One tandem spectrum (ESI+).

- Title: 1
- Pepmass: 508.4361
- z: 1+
#1 62.0279;4%
#2 81.0696;5% <C6H9+>
#3 93.0701;5% <C7H9+>
#4 104.1069;16%
#5 109.1015;6% <C8H13+>
#6 149.0962;68% <C10H13O+>
#7 165.0909;100% <C10H13O2+>
#8 173.0803;6% <C8H13O4+>
#9 427.3568;27% <C29H47O2+>
Interpretation: The ion is C31H58NO4+. It comes off at 8.1 min.

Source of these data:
Source: Mus musculus
MS platform: Q Exactive
Study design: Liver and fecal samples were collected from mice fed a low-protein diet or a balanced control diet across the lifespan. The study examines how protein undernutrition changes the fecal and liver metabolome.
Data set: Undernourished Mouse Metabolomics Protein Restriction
